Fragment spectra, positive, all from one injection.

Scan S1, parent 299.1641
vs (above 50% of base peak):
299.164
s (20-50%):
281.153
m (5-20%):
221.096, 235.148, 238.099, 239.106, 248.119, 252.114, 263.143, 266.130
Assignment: The ion is C19H23O3+. Estimated probability 1.00. Energy setting: 27.5.
Fragment ions: 221.096 C16H13O+ loss of C3H10O2; 235.148 C18H19+ loss of CH2O2 + H2O; 238.099 C16H14O2+•; 239.106 C16H15O2+ loss of C3H8O; 248.119 C18H16O+•; 252.114 C17H16O2+•; 263.143 C19H19O+ loss of 2 H2O; 266.130 C18H18O2+•; 281.153 C19H21O2+ loss of H2O; 299.164 C19H23O3+ (precursor)

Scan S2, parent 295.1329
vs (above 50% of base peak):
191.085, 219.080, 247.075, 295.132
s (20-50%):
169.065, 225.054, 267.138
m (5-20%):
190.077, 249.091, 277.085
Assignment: The ion is C19H19O3+. Estimated probability 1.00. Energy setting: 27.5.
Fragment ions: 169.065 C12H9O+; 190.077 C15H10+•; 191.085 C15H11+; 219.080 C16H11O+ loss of C3H8O2; 225.054 C14H9O3+ loss of C5H10; 247.075 C17H11O2+ loss of C2H8O; 249.091 C17H13O2+ loss of C2H6O; 267.138 C18H19O2+ loss of CO; 295.132 C19H19O3+ (precursor)

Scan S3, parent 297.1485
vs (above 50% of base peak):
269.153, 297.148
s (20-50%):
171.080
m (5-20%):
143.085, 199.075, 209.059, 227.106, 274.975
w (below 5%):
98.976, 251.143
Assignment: The ion is C19H21O3+. Estimated probability 1.00. Energy setting: 27.5.
Fragment ions: 143.085 C11H11+; 171.080 C12H11O+; 199.075 C13H11O2+ loss of C6H10O; 209.059 C14H9O2+ loss of C5H12O; 227.106 C15H15O2+ loss of C4H6O; 251.143 C18H19O+ loss of CH2O2; 269.153 C18H21O2+ loss of CO; 297.148 C19H21O3+ (precursor)

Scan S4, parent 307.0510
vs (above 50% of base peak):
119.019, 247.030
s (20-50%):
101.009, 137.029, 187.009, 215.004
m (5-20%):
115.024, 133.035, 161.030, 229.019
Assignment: No annotation. Energy setting: 27.5.

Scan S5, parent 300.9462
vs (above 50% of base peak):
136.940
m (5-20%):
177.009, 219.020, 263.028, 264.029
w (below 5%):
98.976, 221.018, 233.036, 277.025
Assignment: Not annotated. Energy setting: 27.5.

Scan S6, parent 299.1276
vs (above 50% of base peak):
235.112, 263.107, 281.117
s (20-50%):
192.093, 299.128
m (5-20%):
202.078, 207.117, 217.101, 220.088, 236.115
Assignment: C18H19O4+; most likely C18H18O4 as [M+H]+. No structure assigned. Estimated probability 0.95. Energy setting: 27.5.
Possible structures for C18H18O4 [M+H]+ (probability): CC1=COC2c3ccc4c(c3C(=O)C(=O)C12)CCCC4(C)O: 0.14; something else: 0.86
Fragment ions: 192.093 C15H12+•; 207.117 C16H15+ loss of C2H4O4; 217.101 C17H13+ loss of CH6O4; 220.088 C16H12O+•; 235.112 C17H15O+ loss of CH2O2 + H2O; 263.107 C18H15O2+ loss of 2 H2O; 281.117 C18H17O3+ loss of H2O; 299.128 C18H19O4+ (precursor)

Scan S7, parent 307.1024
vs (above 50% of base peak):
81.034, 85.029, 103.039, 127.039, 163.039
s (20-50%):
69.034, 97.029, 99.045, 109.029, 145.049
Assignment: The ion is C12H19O9+. Estimated probability 1.00. Energy setting: 27.5.
Fragment ions: 69.034 C4H5O+; 81.034 C5H5O+; 85.029 C4H5O2+; 97.029 C5H5O2+; 99.045 C5H7O2+; 103.039 C4H7O3+; 109.029 C6H5O2+; 127.039 C6H7O3+; 145.049 C6H9O4+; 163.039 C9H7O3+

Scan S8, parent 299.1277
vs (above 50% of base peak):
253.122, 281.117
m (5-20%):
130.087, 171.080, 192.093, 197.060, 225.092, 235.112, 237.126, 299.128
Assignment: C18H19O4+; most likely C18H18O4 as [M+H]+. No structure assigned. Estimated probability 0.72. Energy setting: 27.5.
Possible structures for C18H18O4 [M+H]+ (probability): CC1=COC2c3ccc4c(c3C(=O)C(=O)C12)CCCC4(C)O: 0.06; Cc1ccc2c3c1CC1C4CC(C)C(CC2=O)(C(=O)O4)C31O: 0.05; Cc1c(O)cc2c3c1C1OC4C5OC(=O)C(CC2)(C4C)C3C15: 0.04; Cc1cc(O)c2c3c1C1OC4C5OC(=O)C(CC2)(C4C)C3C15: 0.03; something else: 0.82
Fragment ions: 171.080 C12H11O+; 192.093 C15H12+•; 197.060 C13H9O2+; 225.092 C15H13O2+ loss of C3H6O2; 235.112 C17H15O+ loss of CH2O2 + H2O; 253.122 C17H17O2+ loss of CH2O2; 281.117 C18H17O3+ loss of H2O; 299.128 C18H19O4+ (precursor)

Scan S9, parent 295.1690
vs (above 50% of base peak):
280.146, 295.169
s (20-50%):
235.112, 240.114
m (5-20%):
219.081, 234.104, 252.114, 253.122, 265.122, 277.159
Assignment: The ion is C20H23O2+. Estimated probability 1.00. Energy setting: 27.5.
Fragment ions: 234.104 C17H14O+•; 235.112 C17H15O+ loss of C3H8O; 240.114 C16H16O2+•; 252.114 C17H16O2+•; 253.122 C17H17O2+ loss of C3H6; 265.122 C18H17O2+ loss of C2H6; 277.159 C20H21O+ loss of H2O; 280.146 C19H20O2+•; 295.169 C20H23O2+ (precursor)

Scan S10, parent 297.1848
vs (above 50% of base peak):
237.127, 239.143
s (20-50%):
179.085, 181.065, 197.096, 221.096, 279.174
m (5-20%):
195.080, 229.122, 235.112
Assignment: The ion is C20H25O2+. Estimated probability 1.00. Energy setting: 27.5.
Fragment ions: 179.085 C14H11+; 181.065 C13H9O+; 195.080 C14H11O+; 197.096 C14H13O+; 229.122 C15H17O2+ loss of C5H8; 235.112 C17H15O+ loss of C3H10O; 237.127 C17H17O+ loss of C3H8O; 239.143 C17H19O+ loss of C3H6O; 279.174 C20H23O+ loss of H2O

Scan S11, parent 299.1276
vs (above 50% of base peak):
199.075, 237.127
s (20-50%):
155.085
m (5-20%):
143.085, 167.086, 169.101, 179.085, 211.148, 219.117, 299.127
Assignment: C18H19O4+; most likely C18H18O4 as [M+H]+. No structure assigned. Estimated probability 0.84. Energy setting: 27.5.
Fragment ions: 143.085 C11H11+; 155.085 C12H11+; 167.086 C13H11+; 169.101 C13H13+; 179.085 C14H11+; 199.075 C13H11O2+; 211.148 C16H19+ loss of C2O4; 219.117 C17H15+ loss of CH4O4; 237.127 C17H17O+ loss of CH2O3; 299.127 C18H19O4+ (precursor)

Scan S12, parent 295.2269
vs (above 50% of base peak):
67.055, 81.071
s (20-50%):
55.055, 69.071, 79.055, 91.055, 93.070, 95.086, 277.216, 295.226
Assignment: The ion is C18H31O3+. Estimated probability 1.00. Energy setting: 27.5.
Fragment ions: 55.055 C4H7+; 67.055 C5H7+; 69.071 C5H9+; 79.055 C6H7+; 81.071 C6H9+; 91.055 C7H7+; 93.070 C7H9+; 95.086 C7H11+; 277.216 C18H29O2+ loss of H2O; 295.226 C18H31O3+ (precursor)

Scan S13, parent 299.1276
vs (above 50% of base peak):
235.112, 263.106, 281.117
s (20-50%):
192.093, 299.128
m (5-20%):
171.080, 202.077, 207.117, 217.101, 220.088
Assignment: C18H19O4+; most likely C18H18O4 as [M+H]+. No structure assigned. Estimated probability 0.95. Energy setting: 27.5.
Possible structures for C18H18O4 [M+H]+ (probability): CC1=COC2c3ccc4c(c3C(=O)C(=O)C12)CCCC4(C)O: 0.14; something else: 0.86
Fragment ions: 171.080 C12H11O+; 192.093 C15H12+•; 207.117 C16H15+ loss of C2H4O4; 217.101 C17H13+ loss of CH6O4; 220.088 C16H12O+•; 235.112 C17H15O+ loss of CH2O2 + H2O; 263.106 C18H15O2+ loss of 2 H2O; 281.117 C18H17O3+ loss of H2O; 299.128 C18H19O4+ (precursor)

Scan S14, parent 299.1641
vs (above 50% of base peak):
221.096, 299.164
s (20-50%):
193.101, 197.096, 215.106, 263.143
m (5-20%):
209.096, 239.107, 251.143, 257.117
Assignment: The ion is C19H23O3+. Estimated probability 1.00. Energy setting: 27.5.
Fragment ions: 193.101 C15H13+; 197.096 C14H13O+; 209.096 C15H13O+ loss of C4H10O2; 215.106 C14H15O2+ loss of C5H8O; 221.096 C16H13O+ loss of C3H10O2; 239.107 C16H15O2+ loss of C3H8O; 251.143 C18H19O+ loss of CH4O2; 257.117 C16H17O3+ loss of C3H6; 263.143 C19H19O+ loss of 2 H2O; 299.164 C19H23O3+ (precursor)

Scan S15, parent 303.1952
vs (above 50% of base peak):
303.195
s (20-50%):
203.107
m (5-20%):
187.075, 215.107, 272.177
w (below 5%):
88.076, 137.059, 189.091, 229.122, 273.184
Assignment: The ion is C19H27O3+. Estimated probability 0.99. Energy setting: 27.5.
Fragment ions: 137.059 C8H9O2+; 187.075 C12H11O2+; 189.091 C12H13O2+; 203.107 C13H15O2+; 215.107 C14H15O2+ loss of C5H12O; 229.122 C15H17O2+ loss of C4H10O; 272.177 C18H24O2+•; 303.195 C19H27O3+ (precursor)

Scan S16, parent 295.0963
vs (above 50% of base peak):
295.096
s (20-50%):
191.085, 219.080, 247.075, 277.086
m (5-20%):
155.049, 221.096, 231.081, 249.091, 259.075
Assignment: The ion is C18H15O4+. Estimated probability 1.00. Energy setting: 27.5.
Fragment ions: 155.049 C11H7O+; 191.085 C15H11+; 219.080 C16H11O+ loss of C2H4O3; 221.096 C16H13O+ loss of C2H2O3; 231.081 C17H11O+ loss of CH2O2 + H2O; 247.075 C17H11O2+ loss of CH4O2; 249.091 C17H13O2+ loss of CH2O2; 259.075 C18H11O2+ loss of 2 H2O; 277.086 C18H13O3+ loss of H2O; 295.096 C18H15O4+ (precursor)

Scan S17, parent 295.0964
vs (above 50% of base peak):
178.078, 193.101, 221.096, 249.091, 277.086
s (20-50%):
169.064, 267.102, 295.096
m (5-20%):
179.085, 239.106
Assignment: The ion is C18H15O4+. Estimated probability 1.00. Energy setting: 27.5.
Fragment ions: 169.064 C12H9O+; 178.078 C14H10+•; 179.085 C14H11+; 193.101 C15H13+; 221.096 C16H13O+ loss of C2H2O3; 239.106 C16H15O2+ loss of C2O2; 249.091 C17H13O2+ loss of CH2O2; 267.102 C17H15O3+ loss of CO; 277.086 C18H13O3+ loss of H2O; 295.096 C18H15O4+ (precursor)

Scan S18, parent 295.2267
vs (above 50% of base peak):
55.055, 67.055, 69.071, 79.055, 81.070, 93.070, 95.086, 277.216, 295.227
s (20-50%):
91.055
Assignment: The ion is C18H31O3+. Estimated probability 1.00. Energy setting: 27.5.
Fragment ions: 55.055 C4H7+; 67.055 C5H7+; 69.071 C5H9+; 79.055 C6H7+; 81.070 C6H9+; 91.055 C7H7+; 93.070 C7H9+; 95.086 C7H11+; 277.216 C18H29O2+ loss of H2O; 295.227 C18H31O3+ (precursor)

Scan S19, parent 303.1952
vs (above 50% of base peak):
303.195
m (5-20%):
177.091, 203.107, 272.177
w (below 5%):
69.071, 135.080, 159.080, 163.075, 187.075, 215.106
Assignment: The ion is C19H27O3+. Estimated probability 1.00. Energy setting: 27.5.
Fragment ions: 69.071 C5H9+; 135.080 C9H11O+; 159.080 C11H11O+; 163.075 C10H11O2+; 177.091 C11H13O2+; 187.075 C12H11O2+; 203.107 C13H15O2+; 215.106 C14H15O2+ loss of C5H12O; 272.177 C18H24O2+•; 303.195 C19H27O3+ (precursor)

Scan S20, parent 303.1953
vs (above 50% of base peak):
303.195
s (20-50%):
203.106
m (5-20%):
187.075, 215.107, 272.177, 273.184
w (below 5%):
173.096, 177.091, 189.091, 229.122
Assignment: The ion is C19H27O3+. Estimated probability 0.99. Energy setting: 27.5.
Fragment ions: 173.096 C12H13O+; 177.091 C11H13O2+; 187.075 C12H11O2+; 189.091 C12H13O2+; 203.106 C13H15O2+; 215.107 C14H15O2+ loss of C5H12O; 229.122 C15H17O2+ loss of C4H10O; 272.177 C18H24O2+•; 273.184 C18H25O2+ loss of CH2O; 303.195 C19H27O3+ (precursor)

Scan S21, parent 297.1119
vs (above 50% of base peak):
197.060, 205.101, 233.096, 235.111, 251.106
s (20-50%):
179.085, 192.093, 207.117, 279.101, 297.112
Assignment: The ion is C18H17O4+. Estimated probability 1.00. Energy setting: 27.5.
Fragment ions: 179.085 C14H11+; 192.093 C15H12+•; 197.060 C13H9O2+; 205.101 C16H13+ loss of C2H4O4; 207.117 C16H15+ loss of C2H2O4; 233.096 C17H13O+ loss of CH2O2 + H2O; 235.111 C17H15O+ loss of CH2O3; 251.106 C17H15O2+ loss of CH2O2; 279.101 C18H15O3+ loss of H2O; 297.112 C18H17O4+ (precursor)

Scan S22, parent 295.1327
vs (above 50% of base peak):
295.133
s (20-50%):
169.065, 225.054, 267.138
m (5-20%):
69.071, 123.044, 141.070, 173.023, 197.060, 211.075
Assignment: The ion is C19H19O3+. Estimated probability 1.00. Energy setting: 27.5.
Fragment ions: 69.071 C5H9+; 123.044 C7H7O2+; 141.070 C11H9+; 169.065 C12H9O+; 197.060 C13H9O2+ loss of C6H10O; 211.075 C14H11O2+ loss of C5H8O; 225.054 C14H9O3+ loss of C5H10; 267.138 C18H19O2+ loss of CO; 295.133 C19H19O3+ (precursor)

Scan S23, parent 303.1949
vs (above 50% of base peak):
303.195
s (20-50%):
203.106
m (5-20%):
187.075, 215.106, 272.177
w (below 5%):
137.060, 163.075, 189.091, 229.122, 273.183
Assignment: The ion is C19H27O3+. Estimated probability 0.99. Energy setting: 27.5.
Fragment ions: 137.060 C8H9O2+; 163.075 C10H11O2+; 187.075 C12H11O2+; 189.091 C12H13O2+; 203.106 C13H15O2+; 215.106 C14H15O2+ loss of C5H12O; 229.122 C15H17O2+ loss of C4H10O; 272.177 C18H24O2+•; 303.195 C19H27O3+ (precursor)

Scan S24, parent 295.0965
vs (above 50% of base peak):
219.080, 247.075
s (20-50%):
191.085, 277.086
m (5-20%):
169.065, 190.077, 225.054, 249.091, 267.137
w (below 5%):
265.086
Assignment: The ion is C18H15O4+. Estimated probability 1.00. Energy setting: 27.5.
Fragment ions: 169.065 C12H9O+; 190.077 C15H10+•; 191.085 C15H11+; 219.080 C16H11O+ loss of C2H4O3; 225.054 C14H9O3+ loss of C4H6O; 247.075 C17H11O2+ loss of CH4O2; 249.091 C17H13O2+ loss of CH2O2; 265.086 C17H13O3+ loss of CH2O; 277.086 C18H13O3+ loss of H2O

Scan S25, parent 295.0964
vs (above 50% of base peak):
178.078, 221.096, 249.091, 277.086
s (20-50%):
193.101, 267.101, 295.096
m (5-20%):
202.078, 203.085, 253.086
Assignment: C18H15O4+; most likely C18H14O4 as [M+H]+. No structure assigned. Estimated probability 0.94. Energy setting: 27.5.
Fragment ions: 178.078 C14H10+•; 193.101 C15H13+; 202.078 C16H10+•; 203.085 C16H11+ loss of C2H4O4; 221.096 C16H13O+ loss of C2H2O3; 249.091 C17H13O2+ loss of CH2O2; 253.086 C16H13O3+ loss of C2H2O; 267.101 C17H15O3+ loss of CO; 277.086 C18H13O3+ loss of H2O; 295.096 C18H15O4+ (precursor)

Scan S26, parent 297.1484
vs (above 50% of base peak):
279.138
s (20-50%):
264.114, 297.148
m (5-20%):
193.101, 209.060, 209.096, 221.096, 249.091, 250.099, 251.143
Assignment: The ion is C19H21O3+. Estimated probability 1.00. Energy setting: 27.5.
Fragment ions: 193.101 C15H13+; 209.060 C14H9O2+ loss of C5H12O; 209.096 C15H13O+ loss of C4H8O2; 221.096 C16H13O+ loss of C3H8O2; 249.091 C17H13O2+ loss of C2H8O; 251.143 C18H19O+ loss of CH2O2; 264.114 C18H16O2+•; 279.138 C19H19O2+ loss of H2O; 297.148 C19H21O3+ (precursor)

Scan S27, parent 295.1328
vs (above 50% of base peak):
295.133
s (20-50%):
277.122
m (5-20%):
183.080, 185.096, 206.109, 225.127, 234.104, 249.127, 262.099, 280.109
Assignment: C19H19O3+; most likely C19H18O3 as [M+H]+. No structure assigned. Class: Prenol lipids. Estimated probability 0.93. Energy setting: 27.5.
Possible structures for C19H18O3 [M+H]+ (probability): Cc1coc2c1C(O)C(=O)c1c-2ccc2c1C=CCC2(C)C (in silico): 0.12; something else: 0.88
Fragment ions: 183.080 C13H11O+; 185.096 C13H13O+; 206.109 C16H14+•; 225.127 C16H17O+ loss of C3H2O2; 234.104 C17H14O+•; 249.127 C18H17O+ loss of CH2O2; 262.099 C18H14O2+•; 277.122 C19H17O2+ loss of H2O; 280.109 C18H16O3+•; 295.133 C19H19O3+ (precursor)

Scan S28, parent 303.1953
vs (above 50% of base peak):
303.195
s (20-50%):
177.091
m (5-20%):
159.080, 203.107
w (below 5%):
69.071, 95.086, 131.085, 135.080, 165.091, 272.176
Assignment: The ion is C19H27O3+. Estimated probability 1.00. Energy setting: 27.5.
Fragment ions: 69.071 C5H9+; 95.086 C7H11+; 131.085 C10H11+; 135.080 C9H11O+; 159.080 C11H11O+; 165.091 C10H13O2+; 177.091 C11H13O2+; 203.107 C13H15O2+; 303.195 C19H27O3+ (precursor)

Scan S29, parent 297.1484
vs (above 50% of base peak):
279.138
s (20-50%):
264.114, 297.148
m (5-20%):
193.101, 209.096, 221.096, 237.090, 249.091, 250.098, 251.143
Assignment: C19H21O3+; most likely C19H20O3 as [M+H]+. No structure assigned. Estimated probability 0.78. Energy setting: 27.5.
Possible structures for C19H20O3 [M+H]+ (probability): Cryptotanshinone, CC1COC2=C1C(=O)C(=O)c1c2ccc2c1CCCC2(C)C: 0.12; something else: 0.88
Fragment ions: 193.101 C15H13+; 209.096 C15H13O+ loss of C4H8O2; 221.096 C16H13O+ loss of C3H8O2; 249.091 C17H13O2+ loss of C2H8O; 251.143 C18H19O+ loss of CH2O2; 264.114 C18H16O2+•; 279.138 C19H19O2+ loss of H2O; 297.148 C19H21O3+ (precursor)

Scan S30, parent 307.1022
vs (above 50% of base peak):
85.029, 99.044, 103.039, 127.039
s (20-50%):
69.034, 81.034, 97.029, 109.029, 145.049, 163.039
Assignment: The ion is C12H19O9+. Estimated probability 1.00. Energy setting: 27.5.
Fragment ions: 69.034 C4H5O+; 81.034 C5H5O+; 85.029 C4H5O2+; 97.029 C5H5O2+; 99.044 C5H7O2+; 103.039 C4H7O3+; 109.029 C6H5O2+; 127.039 C6H7O3+; 145.049 C6H9O4+; 163.039 C9H7O3+

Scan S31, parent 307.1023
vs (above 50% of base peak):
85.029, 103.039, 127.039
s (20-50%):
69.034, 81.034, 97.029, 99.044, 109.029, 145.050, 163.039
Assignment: The ion is C12H19O9+. Estimated probability 1.00. Energy setting: 27.5.
Fragment ions: 69.034 C4H5O+; 81.034 C5H5O+; 85.029 C4H5O2+; 97.029 C5H5O2+; 99.044 C5H7O2+; 103.039 C4H7O3+; 109.029 C6H5O2+; 127.039 C6H7O3+; 145.050 C6H9O4+; 163.039 C9H7O3+

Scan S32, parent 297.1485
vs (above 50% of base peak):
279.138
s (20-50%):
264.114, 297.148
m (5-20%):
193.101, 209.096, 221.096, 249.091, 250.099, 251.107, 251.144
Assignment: The ion is C19H21O3+. Estimated probability 1.00. Energy setting: 27.5.
Fragment ions: 193.101 C15H13+; 209.096 C15H13O+ loss of C4H8O2; 221.096 C16H13O+ loss of C3H8O2; 249.091 C17H13O2+ loss of C2H8O; 251.107 C17H15O2+ loss of C2H6O; 251.144 C18H19O+ loss of CH2O2; 264.114 C18H16O2+•; 279.138 C19H19O2+ loss of H2O; 297.148 C19H21O3+ (precursor)

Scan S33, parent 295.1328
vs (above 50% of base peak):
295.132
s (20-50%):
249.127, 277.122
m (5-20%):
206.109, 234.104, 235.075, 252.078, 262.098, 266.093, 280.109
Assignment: C19H19O3+; most likely C19H18O3 as [M+H]+. No structure assigned. Class: Prenol lipids. Estimated probability 0.96. Energy setting: 27.5.
Possible structures for C19H18O3 [M+H]+ (probability): Cc1coc2c1C(O)C(=O)c1c-2ccc2c1C=CCC2(C)C (in silico): 0.12; something else: 0.88
Fragment ions: 206.109 C16H14+•; 234.104 C17H14O+•; 235.075 C16H11O2+ loss of C3H8O; 249.127 C18H17O+ loss of CH2O2; 252.078 C16H12O3+•; 262.098 C18H14O2+•; 266.093 C17H14O3+•; 277.122 C19H17O2+ loss of H2O; 280.109 C18H16O3+•; 295.132 C19H19O3+ (precursor)

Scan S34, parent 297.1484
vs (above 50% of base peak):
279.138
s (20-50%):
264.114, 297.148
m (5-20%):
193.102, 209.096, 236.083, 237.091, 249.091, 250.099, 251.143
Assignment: C19H21O3+; most likely C19H20O3 as [M+H]+. No structure assigned. Estimated probability 0.78. Energy setting: 27.5.
Possible structures for C19H20O3 [M+H]+ (probability): Cryptotanshinone, CC1COC2=C1C(=O)C(=O)c1c2ccc2c1CCCC2(C)C: 0.12; something else: 0.88
Fragment ions: 193.102 C15H13+; 209.096 C15H13O+ loss of C4H8O2; 237.091 C16H13O2+ loss of C3H8O; 249.091 C17H13O2+ loss of C2H8O; 251.143 C18H19O+ loss of CH2O2; 264.114 C18H16O2+•; 279.138 C19H19O2+ loss of H2O; 297.148 C19H21O3+ (precursor)

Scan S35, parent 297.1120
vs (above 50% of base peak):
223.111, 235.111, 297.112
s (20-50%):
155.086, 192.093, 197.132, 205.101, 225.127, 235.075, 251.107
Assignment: The ion is C18H17O4+. Estimated probability 1.00. Energy setting: 27.5.
Fragment ions: 155.086 C12H11+; 192.093 C15H12+•; 197.132 C15H17+ loss of C3O4; 205.101 C16H13+ loss of C2H4O4; 223.111 C16H15O+ loss of C2H2O3; 225.127 C16H17O+ loss of C2O3; 235.075 C16H11O2+ loss of C2H6O2; 235.111 C17H15O+ loss of CH2O3; 251.107 C17H15O2+ loss of CH2O2; 297.112 C18H17O4+ (precursor)

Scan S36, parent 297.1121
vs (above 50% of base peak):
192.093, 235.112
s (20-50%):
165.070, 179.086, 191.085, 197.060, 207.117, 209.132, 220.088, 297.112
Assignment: The ion is C18H17O4+. Estimated probability 1.00. Energy setting: 27.5.
Fragment ions: 165.070 C13H9+; 179.086 C14H11+; 191.085 C15H11+; 192.093 C15H12+•; 197.060 C13H9O2+; 207.117 C16H15+ loss of C2H2O4; 209.132 C16H17+ loss of C2O4; 220.088 C16H12O+•; 235.112 C17H15O+ loss of CH2O3; 297.112 C18H17O4+ (precursor)

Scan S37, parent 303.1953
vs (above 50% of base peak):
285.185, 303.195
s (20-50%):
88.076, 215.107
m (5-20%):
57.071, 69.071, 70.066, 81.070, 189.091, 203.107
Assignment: Precursor ion composition C19H27O3+; no structure assigned. Energy setting: 27.5.
Fragment ions: 57.071 C4H9+; 69.071 C5H9+; 81.070 C6H9+; 189.091 C12H13O2+; 203.107 C13H15O2+; 215.107 C14H15O2+ loss of C5H12O; 285.185 C19H25O2+ loss of H2O; 303.195 C19H27O3+ (precursor)

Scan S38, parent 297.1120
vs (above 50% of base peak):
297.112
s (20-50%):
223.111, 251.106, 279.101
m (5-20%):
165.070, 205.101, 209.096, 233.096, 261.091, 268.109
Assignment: The ion is C18H17O4+. Estimated probability 1.00. Energy setting: 27.5.
Fragment ions: 165.070 C13H9+; 205.101 C16H13+ loss of C2H4O4; 209.096 C15H13O+ loss of C3H4O3; 223.111 C16H15O+ loss of C2H2O3; 233.096 C17H13O+ loss of CH2O2 + H2O; 251.106 C17H15O2+ loss of CH2O2; 261.091 C18H13O2+ loss of 2 H2O; 268.109 C17H16O3+•; 279.101 C18H15O3+ loss of H2O; 297.112 C18H17O4+ (precursor)
